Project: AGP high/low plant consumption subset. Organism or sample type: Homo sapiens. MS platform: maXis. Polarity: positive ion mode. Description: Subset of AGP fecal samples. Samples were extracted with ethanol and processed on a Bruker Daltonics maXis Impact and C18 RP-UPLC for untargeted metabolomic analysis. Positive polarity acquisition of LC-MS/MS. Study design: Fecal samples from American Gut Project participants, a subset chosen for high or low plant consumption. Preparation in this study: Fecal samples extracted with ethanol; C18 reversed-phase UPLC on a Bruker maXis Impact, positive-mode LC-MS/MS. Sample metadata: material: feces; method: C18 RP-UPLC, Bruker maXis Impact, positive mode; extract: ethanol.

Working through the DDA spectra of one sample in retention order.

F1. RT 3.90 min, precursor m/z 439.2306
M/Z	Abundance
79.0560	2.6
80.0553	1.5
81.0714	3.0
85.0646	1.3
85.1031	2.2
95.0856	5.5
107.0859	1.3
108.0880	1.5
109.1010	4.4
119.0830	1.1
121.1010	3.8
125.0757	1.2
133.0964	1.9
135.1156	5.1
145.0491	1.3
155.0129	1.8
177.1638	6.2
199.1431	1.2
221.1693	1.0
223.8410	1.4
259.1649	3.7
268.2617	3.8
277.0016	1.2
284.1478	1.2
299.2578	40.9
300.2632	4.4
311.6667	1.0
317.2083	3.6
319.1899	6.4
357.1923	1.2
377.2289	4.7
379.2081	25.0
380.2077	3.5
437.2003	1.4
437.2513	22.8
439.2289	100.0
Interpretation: Ion C21H36NaO8+, likely [M+Na]+ of C21H36O8; structure open. Confidence 0.97.
Peak formulas, by exact mass: 439.2289 precursor; 379.2081 C19H32NaO6+ (loss of C2H4O2); 377.2289 C20H34NaO5+ (loss of CH2O3); 319.1899 C19H27O4+; 317.2083 C18H30NaO3+; 299.2578 C18H35O3+; 177.1638 C13H21+; 135.1156 C10H15+; 121.1010 C9H13+; 109.1010 C8H13+; 95.0856 C7H11+

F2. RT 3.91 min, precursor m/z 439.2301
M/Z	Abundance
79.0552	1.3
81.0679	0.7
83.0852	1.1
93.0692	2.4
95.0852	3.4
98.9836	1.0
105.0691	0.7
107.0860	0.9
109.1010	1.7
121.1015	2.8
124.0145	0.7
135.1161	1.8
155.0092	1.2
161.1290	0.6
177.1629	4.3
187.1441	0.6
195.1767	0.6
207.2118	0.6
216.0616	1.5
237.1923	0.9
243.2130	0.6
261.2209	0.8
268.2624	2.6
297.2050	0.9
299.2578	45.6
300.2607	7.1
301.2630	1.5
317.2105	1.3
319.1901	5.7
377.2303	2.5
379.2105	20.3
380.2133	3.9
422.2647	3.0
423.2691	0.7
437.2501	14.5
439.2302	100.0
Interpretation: Ion C21H36NaO8+, likely [M+Na]+ of C21H36O8; structure open. Confidence 0.98.
Peak formulas, by exact mass: 439.2302 precursor; 379.2105 C21H31O6+ (loss of H5NaO2); 377.2303 C20H34NaO5+ (loss of CH2O3); 319.1901 C19H27O4+; 299.2578 C18H35O3+; 177.1629 C13H21+; 121.1015 C9H13+; 95.0852 C7H11+; 93.0692 C7H9+

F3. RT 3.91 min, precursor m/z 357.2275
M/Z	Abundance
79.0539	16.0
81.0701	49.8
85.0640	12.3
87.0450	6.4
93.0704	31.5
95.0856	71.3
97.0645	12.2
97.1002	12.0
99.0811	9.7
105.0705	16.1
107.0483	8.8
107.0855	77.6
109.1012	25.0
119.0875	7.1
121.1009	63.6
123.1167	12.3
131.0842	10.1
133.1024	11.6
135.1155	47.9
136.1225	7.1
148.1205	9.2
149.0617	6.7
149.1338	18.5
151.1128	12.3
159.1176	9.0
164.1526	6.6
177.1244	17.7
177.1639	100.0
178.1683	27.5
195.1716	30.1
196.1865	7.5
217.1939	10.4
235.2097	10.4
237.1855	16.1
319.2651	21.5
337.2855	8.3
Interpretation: Ion C19H33O6+, likely [M+H]+ of C19H32O6; structure open. Confidence 0.94.
Peak formulas, by exact mass: 217.1939 C16H25+; 177.1639 C13H21+; 123.1167 C9H15+; 121.1009 C9H13+; 109.1012 C8H13+; 107.0855 C8H11+; 107.0483 C7H7O+; 105.0705 C8H9+; 99.0811 C6H11O+; 97.1002 C7H13+; 97.0645 C6H9O+; 95.0856 C7H11+; 93.0704 C7H9+; 85.0640 C5H9O+; 81.0701 C6H9+; 79.0539 C6H7+

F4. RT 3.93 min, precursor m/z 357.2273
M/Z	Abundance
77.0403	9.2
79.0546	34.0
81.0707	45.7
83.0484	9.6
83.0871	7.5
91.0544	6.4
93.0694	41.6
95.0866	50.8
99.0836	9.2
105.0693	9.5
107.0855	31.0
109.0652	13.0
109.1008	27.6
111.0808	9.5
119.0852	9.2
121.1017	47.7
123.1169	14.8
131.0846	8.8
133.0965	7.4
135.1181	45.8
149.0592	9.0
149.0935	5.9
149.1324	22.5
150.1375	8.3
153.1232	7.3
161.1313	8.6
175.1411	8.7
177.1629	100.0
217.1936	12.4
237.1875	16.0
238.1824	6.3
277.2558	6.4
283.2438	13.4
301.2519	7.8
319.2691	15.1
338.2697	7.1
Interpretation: Ion C19H33O6+, likely [M+H]+ of C19H32O6; structure open. Confidence 0.93.
Peak formulas, by exact mass: 177.1629 C13H21+; 161.1313 C12H17+; 149.1324 C11H17+; 149.0592 C9H9O2+; 131.0846 C10H11+; 123.1169 C9H15+; 121.1017 C9H13+; 119.0852 C9H11+; 111.0808 C7H11O+; 109.1008 C8H13+; 109.0652 C7H9O+; 107.0855 C8H11+; 105.0693 C8H9+; 93.0694 C7H9+; 91.0544 C7H7+; 83.0484 C5H7O+; 79.0546 C6H7+

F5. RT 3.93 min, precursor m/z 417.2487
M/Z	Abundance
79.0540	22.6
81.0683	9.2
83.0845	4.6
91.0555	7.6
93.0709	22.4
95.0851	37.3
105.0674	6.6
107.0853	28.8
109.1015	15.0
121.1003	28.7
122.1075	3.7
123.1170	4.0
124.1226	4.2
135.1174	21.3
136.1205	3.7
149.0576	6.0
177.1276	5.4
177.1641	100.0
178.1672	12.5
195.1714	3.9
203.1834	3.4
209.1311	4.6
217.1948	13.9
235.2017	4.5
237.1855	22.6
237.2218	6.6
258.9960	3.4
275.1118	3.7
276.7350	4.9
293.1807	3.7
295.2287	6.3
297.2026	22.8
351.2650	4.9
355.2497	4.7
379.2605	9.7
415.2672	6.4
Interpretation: Ion C21H37O8+, likely [M+H]+ of C21H36O8; structure open. Confidence 0.95.
Peak formulas, by exact mass: 237.2218 C16H29O+; 237.1855 C15H25O2+; 217.1948 C16H25+; 209.1311 C16H17+; 177.1641 C13H21+; 177.1276 C12H17O+; 135.1174 C10H15+; 123.1170 C9H15+; 121.1003 C9H13+; 109.1015 C8H13+; 107.0853 C8H11+; 95.0851 C7H11+; 83.0845 C6H11+; 79.0540 C6H7+

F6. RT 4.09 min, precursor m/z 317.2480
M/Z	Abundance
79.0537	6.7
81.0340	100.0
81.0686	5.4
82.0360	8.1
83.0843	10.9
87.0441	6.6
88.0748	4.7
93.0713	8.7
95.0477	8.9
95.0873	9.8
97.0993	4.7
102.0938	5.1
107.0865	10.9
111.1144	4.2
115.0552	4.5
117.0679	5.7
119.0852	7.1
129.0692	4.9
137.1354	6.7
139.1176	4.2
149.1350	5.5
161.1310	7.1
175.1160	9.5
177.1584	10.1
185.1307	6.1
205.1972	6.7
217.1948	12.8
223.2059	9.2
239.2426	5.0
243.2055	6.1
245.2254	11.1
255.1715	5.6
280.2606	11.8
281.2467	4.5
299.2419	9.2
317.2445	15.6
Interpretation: Ion formula C21H33O2+; adduct and structure open. Confidence 0.95.
Peak formulas, by exact mass: 317.2445 precursor; 245.2254 C18H29+ (loss of C3H4O2); 223.2059 C15H27O+ (loss of C6H6O); 217.1948 C16H25+; 129.0692 C10H9+; 119.0852 C9H11+; 87.0441 C4H7O2+; 81.0340 C5H5O+; 79.0537 C6H7+

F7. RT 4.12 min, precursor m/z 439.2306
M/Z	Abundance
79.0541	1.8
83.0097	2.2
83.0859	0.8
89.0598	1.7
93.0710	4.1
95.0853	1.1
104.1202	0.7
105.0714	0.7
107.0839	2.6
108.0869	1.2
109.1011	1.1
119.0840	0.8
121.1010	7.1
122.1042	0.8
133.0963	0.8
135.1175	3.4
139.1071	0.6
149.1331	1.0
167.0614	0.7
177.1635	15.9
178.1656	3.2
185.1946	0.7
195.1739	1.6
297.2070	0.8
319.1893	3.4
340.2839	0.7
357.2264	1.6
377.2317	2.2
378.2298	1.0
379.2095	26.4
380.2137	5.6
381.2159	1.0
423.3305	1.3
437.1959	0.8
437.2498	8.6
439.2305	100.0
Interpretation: Ion C21H36NaO8+, likely [M+Na]+ of C21H36O8; structure open. Likely class: Carboxylic acids and derivatives. Confidence 0.96.
Peak formulas, by exact mass: 439.2305 precursor; 379.2095 C19H32NaO6+ (loss of C2H4O2); 357.2264 C19H33O6+ (loss of C2H3NaO2); 319.1893 C19H27O4+; 195.1739 C13H23O+; 177.1635 C13H21+; 135.1175 C10H15+; 121.1010 C9H13+; 109.1011 C8H13+; 95.0853 C7H11+; 89.0598 C4H9O2+; 83.0097 C2H4NaO2+; 79.0541 C6H7+

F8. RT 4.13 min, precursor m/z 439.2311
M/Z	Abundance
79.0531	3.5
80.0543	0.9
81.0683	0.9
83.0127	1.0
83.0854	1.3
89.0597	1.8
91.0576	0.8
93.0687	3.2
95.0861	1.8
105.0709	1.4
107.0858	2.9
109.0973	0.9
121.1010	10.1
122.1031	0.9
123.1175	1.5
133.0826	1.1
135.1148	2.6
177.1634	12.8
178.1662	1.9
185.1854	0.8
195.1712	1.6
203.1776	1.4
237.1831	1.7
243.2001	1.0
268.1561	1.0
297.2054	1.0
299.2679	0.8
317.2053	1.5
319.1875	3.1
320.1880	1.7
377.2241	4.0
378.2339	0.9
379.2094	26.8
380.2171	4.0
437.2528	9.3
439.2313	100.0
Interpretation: Ion C21H36NaO8+, likely [M+Na]+ of C21H36O8; structure open. Confidence 0.96.
Peak formulas, by exact mass: 439.2313 precursor; 379.2094 C19H32NaO6+ (loss of C2H4O2); 319.1875 C17H28NaO4+; 237.1831 C13H26NaO2+; 195.1712 C11H24NaO+; 177.1634 C13H21+; 123.1175 C9H15+; 121.1010 C9H13+; 107.0858 C8H11+; 95.0861 C7H11+; 93.0687 C7H9+; 89.0597 C4H9O2+; 83.0854 C6H11+; 79.0531 C6H7+

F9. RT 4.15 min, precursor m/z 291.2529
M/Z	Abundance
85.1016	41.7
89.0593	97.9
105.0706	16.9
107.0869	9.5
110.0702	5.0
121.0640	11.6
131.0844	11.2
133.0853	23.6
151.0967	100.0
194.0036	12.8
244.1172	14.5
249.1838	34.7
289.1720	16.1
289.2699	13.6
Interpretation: Ion C16H35O4+, likely [M+H]+ of C16H34O4; structure open. Likely class: Organooxygen compounds. Confidence 0.93.
Peak formulas, by exact mass: 151.0967 C6H15O4+; 105.0706 C8H9+; 85.1016 C6H13+
Structure candidates for C16H34O4 [M+H]+, most likely first: 2-[2-(2-decoxyethoxy)ethoxy]ethanol, CCCCCCCCCCOCCOCCOCCO: 0.26; 2-[2-[2-(8-methylnonoxy)ethoxy]ethoxy]ethanol, CC(C)CCCCCCCOCCOCCOCCO: 0.04; none of these: 0.70

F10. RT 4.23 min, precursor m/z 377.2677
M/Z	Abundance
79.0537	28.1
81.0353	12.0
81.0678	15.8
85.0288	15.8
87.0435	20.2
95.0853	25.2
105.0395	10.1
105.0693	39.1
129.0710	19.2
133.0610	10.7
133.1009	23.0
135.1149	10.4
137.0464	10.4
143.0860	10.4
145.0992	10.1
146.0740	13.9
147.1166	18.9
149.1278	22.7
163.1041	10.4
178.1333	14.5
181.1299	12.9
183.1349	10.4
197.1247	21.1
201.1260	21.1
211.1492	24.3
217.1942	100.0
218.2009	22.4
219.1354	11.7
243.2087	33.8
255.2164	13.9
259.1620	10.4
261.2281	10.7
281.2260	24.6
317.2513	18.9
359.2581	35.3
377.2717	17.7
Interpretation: Ion formula C23H37O4+; adduct and structure open. Confidence 0.97.
Peak formulas, by exact mass: 377.2717 precursor; 359.2581 C23H35O3+ (loss of H2O); 281.2260 C21H29+ (loss of C2H8O4); 217.1942 C16H25+; 201.1260 C14H17O+; 147.1166 C11H15+; 143.0860 C11H11+; 133.1009 C10H13+; 105.0693 C8H9+; 95.0853 C7H11+; 87.0435 C4H7O2+; 85.0288 C4H5O2+; 79.0537 C6H7+
Structure candidates for C23H36O4 [M+H]+, most likely first: CC(=O)OCC(=O)C1CCC2C3CCC4CC(O)CCC4(C)C3CCC12C: 0.07; CC(=O)C1(O)CCC2(C)C(CCC3C2CCC2(C)C3CCC23OCCO3)C1: 0.04; CC12CCC3(CC1CCC1C2CCC2(C)C1CCC21OCCO1)OCCO3: 0.03; CC(=O)OC1CCC2C3CCC4CCC5(CC4(C)C3CCC12C)OCCO5: 0.03; none of these: 0.83

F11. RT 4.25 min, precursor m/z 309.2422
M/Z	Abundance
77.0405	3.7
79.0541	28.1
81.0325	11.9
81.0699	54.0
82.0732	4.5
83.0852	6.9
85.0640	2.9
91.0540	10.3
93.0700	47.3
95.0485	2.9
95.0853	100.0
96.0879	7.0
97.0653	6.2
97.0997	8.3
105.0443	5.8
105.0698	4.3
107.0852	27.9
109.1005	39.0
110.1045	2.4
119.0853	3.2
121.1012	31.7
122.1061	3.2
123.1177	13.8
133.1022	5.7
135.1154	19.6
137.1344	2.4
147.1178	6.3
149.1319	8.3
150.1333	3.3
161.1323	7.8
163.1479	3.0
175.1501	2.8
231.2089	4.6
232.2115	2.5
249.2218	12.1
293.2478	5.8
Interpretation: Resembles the [M+H-H2O]+ spectrum of Avocadene 1-acetate (C=CCCCCCCCCCCCC(O)CC(O)COC(C)=O, m/z 311.2581); the precursor differs by -H2. That gives C19H33O3+. Treat the relationship as a lead only.
Peak formulas, by exact mass: 249.2218 C17H29O+ (loss of C2H4O2); 163.1479 C12H19+; 161.1323 C12H17+; 149.1319 C11H17+; 121.1012 C9H13+; 119.0853 C9H11+; 109.1005 C8H13+; 107.0852 C8H11+; 105.0698 C8H9+; 97.0653 C6H9O+; 95.0853 C7H11+; 95.0485 C6H7O+; 93.0700 C7H9+; 91.0540 C7H7+; 83.0852 C6H11+; 81.0699 C6H9+; 81.0325 C5H5O+; 79.0541 C6H7+

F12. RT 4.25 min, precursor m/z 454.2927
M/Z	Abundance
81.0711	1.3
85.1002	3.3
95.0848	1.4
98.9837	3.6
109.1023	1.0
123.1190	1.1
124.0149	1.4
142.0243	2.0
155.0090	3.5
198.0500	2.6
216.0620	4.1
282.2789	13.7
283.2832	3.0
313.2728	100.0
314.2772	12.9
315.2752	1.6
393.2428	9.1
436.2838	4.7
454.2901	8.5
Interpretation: Fragments are those of a lysophosphatidylethanolamine. Mass fits LPE 16:0, C21H44NO7P, as [M+H]+.
Peak formulas, by exact mass: 454.2901 precursor; 313.2728 C19H37O3+; 282.2789 C18H36NO+; 216.0620 C5H15NO6P+
